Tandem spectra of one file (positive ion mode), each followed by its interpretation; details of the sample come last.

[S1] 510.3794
strong (>30%): 492.368 [C29H50NO5+ loss of H2O] 510.378 [C29H52NO6+ precursor]
medium (5-30%): 196.133 [C11H18NO2+] 474.358 [C29H48NO4+ loss of 2 H2O]
weak (<5%): 81.070 95.086 107.085 119.086 123.116 133.101 226.144 281.100 282.103 456.350
-> Composition C29H52NO6+; not identified further. Observed at 589 s.

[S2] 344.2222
strong (>30%): 79.054 [C6H7+] 91.054 [C7H7+] 93.070 [C7H9+] 105.070 [C8H9+] 121.101 131.086 [C10H11+]
medium (5-30%): 81.070 [C6H9+] 95.049 [C6H7O+] 107.086 [C8H11+] 119.086 [C9H11+] 137.060 [C8H9O2+] 147.117 [C11H15+ loss of C10H15NO3] 149.096 [C10H13O+ loss of C11H17NO2] 344.226 [C21H30NO3+ precursor]
-> Composition C21H30NO3+; not identified further. Observed at 590 s.

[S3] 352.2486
strong (>30%): 81.070 [C6H9+] 93.070 [C7H9+] 95.086 [C7H11+] 105.070 [C8H9+] 107.086 [C8H11+] 109.101 [C8H13+] 119.086 [C9H11+] 121.101 123.117 [C9H15+] 133.101 260.209 317.211 [C20H29O3+ loss of H2O + NH3] 335.222 [C20H31O4+ loss of NH3] 335.294
-> Ion C20H34NO4+, likely [M+NH4]+ of C20H30O4; structure open. Observed at 590 s.

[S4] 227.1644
strong (>30%): 100.112 195.138 [C12H19O2+ loss of CH4O] 209.165 227.165 [C13H23O3+ precursor]
medium (5-30%): 83.086 [C6H11+ loss of C7H12O3] 90.977 95.086 [C7H11+ loss of C6H12O3] 111.080 [C7H11O+ loss of C6H12O2] 115.039 [C5H7O3+ loss of C8H16] 121.101 125.060 [C7H9O2+ loss of C6H14O] 139.076 [C8H11O2+ loss of C5H12O] 149.133 [C11H17+ loss of C2H6O3] 167.143 [C11H19O+ loss of C2H4O2]
-> Ion C13H23O3+, likely [M+H]+ of C13H22O3; structure open. Observed at 592 s.

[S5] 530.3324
strong (>30%): 95.086 [C7H11+] 105.070 [C8H9+] 119.086 [C9H11+] 121.101 133.101 145.101 [C11H13+] 147.117 [C11H15+] 159.117 [C12H15+] 161.133 [C12H17+] 171.117 [C13H15+] 173.133 [C13H17+] 175.148 [C13H19+] 241.195 [C18H25+] 259.206 [C18H27O+]
-> Composition C27H48NO9+; not identified further. Observed at 592 s.

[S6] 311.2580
strong (>30%): 79.054 [C6H7+] 81.070 [C6H9+] 83.086 [C6H11+] 95.086 [C7H11+] 97.101 [C7H13+] 107.086 [C8H11+] 125.096 [C8H13O+ loss of C11H22O2] 129.091 135.117 [C10H15+ loss of C9H20O3] 153.128 [C10H17O+ loss of C9H18O2] 207.175 275.237 [C19H31O+ loss of 2 H2O] 293.247 [C19H33O2+ loss of H2O] 311.258 [C19H35O3+ precursor]
-> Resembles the [M+H]+ spectrum of FA 20:2 (m/z 309.2788); the precursor differs by +O -CH2. Likely C19H34O3, observed as [M+H]+. The scaffold is a hypothesis. Observed at 594 s.

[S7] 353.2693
strong (>30%): 81.070 [C6H9+] 93.070 [C7H9+] 95.086 [C7H11+] 105.070 [C8H9+] 107.086 [C8H11+] 109.101 [C8H13+] 119.086 [C9H11+] 121.101 133.101 173.133 [C13H17+ loss of C8H20O4] 175.149 [C13H19+ loss of C8H18O4] 199.148 287.236 [C20H31O+ loss of CH6O3] 317.248 [C21H33O2+ loss of 2 H2O]
-> Ion C21H37O4+, likely [M+H]+ of C21H36O4; structure open. Observed at 594 s.

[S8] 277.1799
strong (>30%): 95.086 [C7H11+ loss of C10H14O3] 137.060 [C8H9O2+ loss of C9H16O] 277.180 [C17H25O3+ precursor]
medium (5-30%): 81.070 [C6H9+ loss of C11H16O3] 93.070 [C7H9+ loss of C10H16O3] 109.101 [C8H13+ loss of C9H12O3] 111.044 [C6H7O2+ loss of C11H18O] 119.086 [C9H11+ loss of C8H14O3] 121.101 133.101 147.117 [C11H15+ loss of C6H10O3] 149.097 [C10H13O+ loss of C7H12O2] 231.175 [C16H23O+ loss of CH2O2] 259.169 [C17H23O2+ loss of H2O]
-> Composition C17H25O3+; not identified further. Observed at 595 s.

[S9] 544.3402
strong (>30%): 184.073 [C5H15NO4P+]
medium (5-30%): 86.097 [C5H12N+] 104.107 [C5H14NO+] 125.000 [C2H6O4P+]
weak (<5%): 464.337 544.340 [C28H51NO7P+ precursor]
-> Level 3: LPC 20:4 | C28H50NO7P | [M+H]+. Observed at 596 s.

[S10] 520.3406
strong (>30%): 104.107 [C5H14NO+] 184.073 [C5H15NO4P+]
medium (5-30%): 86.097 [C5H12N+] 125.000 [C2H6O4P+] 132.102 [C6H14NO2+] 145.049 [C6H9O4+] 146.053 236.149 502.324
weak (<5%): 79.055 [C6H7+] 81.070 [C6H9+] 91.054 [C7H7+] 93.070 [C7H9+] 107.086 [C8H11+]
-> lysophosphatidylcholine; LPC 18:2; C26H50NO7P; [M+H]+. Observed at 602 s.

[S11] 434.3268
strong (>30%): 112.112 [C7H14N+] 416.316 [C26H42NO3+ loss of H2O] 434.327 [C26H44NO4+ precursor]
medium (5-30%): 93.070 [C7H9+] 398.306 [C26H40NO2+ loss of 2 H2O]
weak (<5%): 164.143 177.128 [C12H17O+] 266.211
-> Composition C26H44NO4+; not identified further. Observed at 604 s.

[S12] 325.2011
strong (>30%): 209.117 [C12H17O3+ loss of C6H12O2] 237.112 [C13H17O4+ loss of C5H12O]
medium (5-30%): 111.044 [C6H7O2+] 153.055 [C8H9O3+ loss of C10H20O2] 191.107 [C12H15O2+ loss of C6H14O3] 269.138 [C14H21O5+ loss of C4H8] 293.174 [C17H25O4+ loss of CH4O]
weak (<5%): 115.039 181.050 [C9H9O4+ loss of C9H20O] 181.122 219.102 251.128 325.201 [C18H29O5+ precursor]
-> Best ion formula, uncertain: C18H29O5+. Observed at 606 s.

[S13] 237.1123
strong (>30%): 209.117 [C12H17O3+ loss of CO]
medium (5-30%): 81.070 [C6H9+ loss of C7H8O4] 83.086 [C6H11+ loss of C7H6O4] 93.070 [C7H9+ loss of C6H8O4] 95.086 [C7H11+ loss of C6H6O4] 107.086 [C8H11+ loss of C5H6O4] 111.044 [C6H7O2+ loss of C7H10O2] 121.101 135.117 [C10H15+ loss of C3H2O4] 153.055 [C8H9O3+ loss of C5H8O] 181.123 [C11H17O2+ loss of C2O2] 191.107 [C12H15O2+ loss of CH2O2] 219.211 237.111 [C13H17O4+ precursor]
-> Composition C13H17O4+; not identified further. Observed at 606 s.

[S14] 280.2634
strong (>30%): 81.070 [C6H9+ loss of C12H25NO] 83.086 [C6H11+ loss of C12H23NO] 95.086 [C7H11+ loss of C11H23NO] 97.101 [C7H13+ loss of C11H21NO] 109.101 [C8H13+ loss of C10H21NO] 123.117 [C9H15+ loss of C9H19NO] 133.101 245.226 [C18H29+ loss of H2O + NH3] 263.237 [C18H31O+ loss of NH3] 280.263 [C18H34NO+ precursor]
medium (5-30%): 93.070 [C7H9+ loss of C11H25NO] 119.086 [C9H11+ loss of C9H23NO] 121.101 147.117 [C11H15+ loss of C7H19NO]
-> Composition C18H34NO+; not identified further. Likely class: Fatty Acyls. Observed at 607 s.

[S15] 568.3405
strong (>30%): 104.107 [C5H14NO+] 184.073 [C5H15NO4P+]
medium (5-30%): 86.097 [C5H12N+] 125.000 [C2H6O4P+] 550.332 568.343 [C30H51NO7P+ precursor]
weak (<5%): 481.293
-> Lipid: LPC 22:6 (C30H50NO7P, [M+H]+). Observed at 610 s.

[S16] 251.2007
strong (>30%): 81.070 [C6H9+ loss of C10H18O2] 93.070 [C7H9+ loss of C9H18O2] 125.096 [C8H13O+ loss of C8H14O] 251.201 [C16H27O2+ precursor]
medium (5-30%): 79.054 [C6H7+ loss of C10H20O2] 95.086 [C7H11+ loss of C9H16O2] 97.101 [C7H13+ loss of C9H14O2] 107.086 [C8H11+ loss of C8H16O2] 109.101 [C8H13+ loss of C8H14O2] 121.101 123.117 [C9H15+ loss of C7H12O2] 135.117 [C10H15+ loss of C6H12O2] 205.196 [C15H25+ loss of CH2O2] 233.190 [C16H25O+ loss of H2O]
-> Composition C16H27O2+; not identified further. Observed at 611 s.

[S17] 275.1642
strong (>30%): 83.049 [C5H7O+ loss of C12H16O2] 121.101 139.039 [C7H7O3+ loss of C10H16]
medium (5-30%): 275.164 [C17H23O3+ precursor]
weak (<5%): 93.070 105.070 154.062 155.070
-> Composition C17H23O3+; not identified further. Observed at 612 s.

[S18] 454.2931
strong (>30%): 313.273 [C19H37O3+ loss of C2H8NO4P] 367.282
medium (5-30%): 95.086 [C7H11+] 107.086 [C8H11+] 155.010 [C3H8O5P+] 282.279 [C18H36NO+ loss of C3H9O6P] 351.287
weak (<5%): 81.070 [C6H9+] 109.101 119.085 [C9H11+] 121.101 125.060 177.127 413.055
-> Fragments are those of a lysophosphatidylethanolamine. Mass fits LPE 16:0, C21H44NO7P, as [M+H]+. Observed at 612 s.

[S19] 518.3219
strong (>30%): 104.107 [C5H14NO+] 459.248 [C21H41NaO7P+ loss of C3H9N]
medium (5-30%): 86.097 [C5H12N+] 146.982 [C2H5NaO4P+] 313.273 [C19H37O3+] 518.322 [C24H50NNaO7P+ precursor]
-> C24H50NO7P, seen as [M+Na]+: LPC 16:0. Belongs to lysophosphatidylcholine. Observed at 613 s.

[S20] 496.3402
strong (>30%): 104.107 [C5H14NO+] 184.073 [C5H15NO4P+]
medium (5-30%): 86.097 [C5H12N+] 125.000 [C2H6O4P+] 478.329 [C24H49NO6P+ loss of H2O] 496.340 [C24H51NO7P+ precursor]
weak (<5%): 313.273
-> LPC 16:0, C24H50NO7P, [M+H]+; lysophosphatidylcholine by its class-specific fragments. Observed at 614 s.

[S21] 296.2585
strong (>30%): 81.070 [C6H9+] 93.070 [C7H9+] 95.086 [C7H11+] 107.086 [C8H11+ loss of C10H23NO2] 121.101 135.117 [C10H15+ loss of C8H19NO2] 141.127 [C9H17O+ loss of C9H17NO] 153.127 [C10H17O+ loss of C8H17NO] 183.138 [C11H19O2+ loss of C7H15N] 261.221 [C18H29O+ loss of H2O + NH3] 279.232 [C18H31O2+ loss of NH3]
medium (5-30%): 109.101 [C8H13+ loss of C10H21NO2] 123.117 [C9H15+ loss of C9H19NO2] 296.259 [C18H34NO2+ precursor]
-> Composition C18H34NO2+; not identified further. Observed at 617 s.

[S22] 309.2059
strong (>30%): 85.029 [C4H5O2+] 115.039 [C5H7O3+ loss of C13H22O] 175.112 [C12H15O+ loss of C6H14O3] 221.117 [C13H17O3+ loss of C5H12O]
medium (5-30%): 87.044 [C4H7O2+] 133.065 [C9H9O+ loss of C9H20O3] 133.101 161.096 [C11H13O+ loss of C7H16O3] 165.055 [C9H9O3+ loss of C9H20O] 193.122 [C12H17O2+ loss of C6H12O2] 203.107 253.143 [C14H21O4+ loss of C4H8] 291.137 291.195 [C18H27O3+ loss of H2O]
-> Composition C18H29O4+; not identified further. Observed at 618 s.

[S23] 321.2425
strong (>30%): 151.112 [C10H15O+ loss of C10H18O2] 321.242 [C20H33O3+ precursor]
medium (5-30%): 109.065 [C7H9O+] 123.080 [C8H11O+ loss of C12H22O2] 179.143 [C12H19O+ loss of C8H14O2] 265.180 [C16H25O3+ loss of C4H8] 303.231 [C20H31O2+ loss of H2O]
weak (<5%): 81.070 [C6H9+] 93.070 [C7H9+] 95.086 [C7H11+] 107.086 121.101 133.101 165.127
-> Composition C20H33O3+; not identified further. Observed at 619 s.

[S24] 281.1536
strong (>30%): 175.076 [C11H11O2+ loss of C8H10] 263.143 [C19H19O+ loss of H2O] 281.153 [C19H21O2+ precursor]
medium (5-30%): 81.070 [C6H9+] 95.086 [C7H11+ loss of C12H10O2] 105.034 [C7H5O+ loss of C12H16O] 119.085 [C9H11+ loss of C10H10O2] 161.133 [C12H17+ loss of C7H4O2] 235.149 [C18H19+ loss of CH2O2]
weak (<5%): 93.070 105.070 109.101 203.179 248.121
-> Ion C19H21O2+, likely [M+H]+ of C19H20O2; structure open. Observed at 619 s.

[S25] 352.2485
strong (>30%): 89.060 133.086 195.123
medium (5-30%): 85.101 [C6H13+] 107.070 [C4H11O3+] 151.097 [C6H15O4+] 177.112 185.154 [C11H21O2+ loss of C9H13NO2] 335.279
weak (<5%): 83.086 155.143
-> Ion C20H34NO4+, likely [M+NH4]+ of C20H30O4; structure open. Observed at 620 s.

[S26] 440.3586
strong (>30%): 89.060 [C4H9O2+] 133.086
medium (5-30%): 81.070 [C6H9+] 83.086 [C6H11+] 85.101 [C6H13+] 95.086 [C7H11+] 107.086 [C8H11+] 109.102 [C8H13+] 119.086 [C9H11+] 177.112 [C8H17O4+] 283.175 [C12H27O7+ loss of C10H23N] 344.306 363.078 423.333 [C22H47O7+ loss of NH3]
-> Ion C22H50NO7+, likely [M+NH4]+ of C22H46O7; structure open. Observed at 622 s.
Chance of each structure for C22H46O7 [M+NH4]+: CCCCCCCCCCOCCOCCOCCOCCOCCOCCO, p=0.45 | CC(C)CCCCCCCOCCOCCOCCOCCOCCOCCO, p=0.06 | not listed, p=0.49

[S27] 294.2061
strong (>30%): 161.096 [C11H13O+ loss of C6H15NO2] 203.106 221.117 [C13H17O3+ loss of C4H11N]
medium (5-30%): 165.055 [C9H9O3+ loss of C8H19N] 175.112 [C12H15O+ loss of C5H13NO2] 179.107 [C11H15O2+ loss of C6H13NO]
weak (<5%): 277.179
-> Composition C17H28NO3+; not identified further. Likely class: Benzene and substituted derivatives. Observed at 622 s.

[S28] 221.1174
strong (>30%): 161.096 [C11H13O+ loss of C2H4O2] 165.055 [C9H9O3+ loss of C4H8] 179.107 [C11H15O2+ loss of C2H2O] 221.117 [C13H17O3+ precursor]
medium (5-30%): 137.060 [C8H9O2+ loss of C5H8O] 175.112 [C12H15O+ loss of CH2O2] 193.122 [C12H17O2+ loss of CO] 203.107 [C13H15O2+ loss of H2O]
weak (<5%): 133.101
-> Composition C13H17O3+; not identified further. Observed at 622 s.

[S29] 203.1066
strong (>30%): 161.096 [C11H13O+ loss of C2H2O] 203.107 [C13H15O2+ precursor]
medium (5-30%): 170.109 175.112 [C12H15O+ loss of CO] 185.132
weak (<5%): 105.070 119.085 133.101 147.080 157.101 [C12H13+ loss of CH2O2]
-> Composition C13H15O2+; not identified further. Observed at 622 s.

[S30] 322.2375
strong (>30%): 87.044 [C4H7O2+] 185.154 [C11H21O2+ loss of C8H11NO] 322.241 [C19H32NO3+ precursor]
medium (5-30%): 81.070 [C6H9+] 83.086 [C6H11+] 99.080 [C6H11O+] 123.117 [C9H15+ loss of C10H17NO3] 151.097 155.143 [C10H19O+ loss of C9H13NO2] 165.091 [C10H13O2+ loss of C9H19NO] 166.094
weak (<5%): 85.102 [C6H13+] 89.060 97.065 [C6H9O+]
-> Composition C19H32NO3+; not identified further. Observed at 623 s.

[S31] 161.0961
strong (>30%): 161.096 [C11H13O+ precursor]
medium (5-30%): 91.054 [C7H7+ loss of C4H6O] 105.070 [C8H9+ loss of C3H4O] 119.086 [C9H11+ loss of C2H2O] 133.101 146.072 [C10H10O+•]
weak (<5%): 79.054 [C6H7+ loss of C5H6O] 93.070 [C7H9+ loss of C4H4O] 117.071 [C9H9+ loss of C2H4O] 121.065 [C8H9O+ loss of C3H4] 128.062 131.085 [C10H11+ loss of CH2O] 133.065 143.085 [C11H11+ loss of H2O]
-> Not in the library, but it fragments like 4-Phenyl-3-buten-2-one (CC(=O)C=Cc1ccccc1) offset by +14.0157 = +CH2. Formula C11H12O, [M+H]+. Probably one more CH2 (methylated form or homolog); the site is not known. The formula is firmer than the structure. May be an in-source fragment of S27. Observed at 623 s.

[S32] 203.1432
strong (>30%): 161.096 [C11H13O+ loss of C3H6] 185.132 [C14H17+ loss of H2O] 203.143 [C14H19O+ precursor]
medium (5-30%): 119.085 [C9H11+ loss of C5H8O] 157.101 [C12H13+ loss of C2H6O] 170.109 [C13H14+•]
weak (<5%): 95.086 [C7H11+ loss of C7H8O] 105.070 [C8H9+ loss of C6H10O] 111.968 121.101 133.101 147.117 [C11H15+ loss of C3H4O] 161.132 [C12H17+ loss of C2H2O] 175.112 [C12H15O+ loss of C2H4]
-> Composition C14H19O+; not identified further. Observed at 625 s.

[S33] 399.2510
strong (>30%): 101.096 [C6H13O+ from *CCOCCCC] 199.073 [C6H16O5P+] 299.161 [C12H28O6P+ from *OP(=O)(OCCOCCCC)OCCOCCCC]
medium (5-30%): 83.086 [C6H11+] 98.984 [H4O4P+] 125.000 [C2H6O4P+] 143.010 [C2H8O5P+] 399.251 [C18H40O7P+ precursor]
weak (<5%): 243.099 [C8H20O6P+ loss of C10H20O] 358.151
-> Putatively Tri(butoxyethyl)phosphate (C18H39O7P, [M+H]+): CCCCOCCOP(=O)(OCCOCCCC)OCCOCCCC. Compound class: Organic acids and derivatives / Organic phosphoric acids and derivatives. Observed at 625 s.

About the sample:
Source given for the study: environmental samples
MS platform: Q Exactive
Study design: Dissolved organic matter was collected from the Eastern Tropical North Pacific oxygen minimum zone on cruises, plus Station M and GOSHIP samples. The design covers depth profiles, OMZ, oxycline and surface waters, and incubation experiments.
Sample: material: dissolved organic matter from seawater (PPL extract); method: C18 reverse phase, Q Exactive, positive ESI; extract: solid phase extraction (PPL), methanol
Title: Lab ETNP 2017 and 2018
Accession: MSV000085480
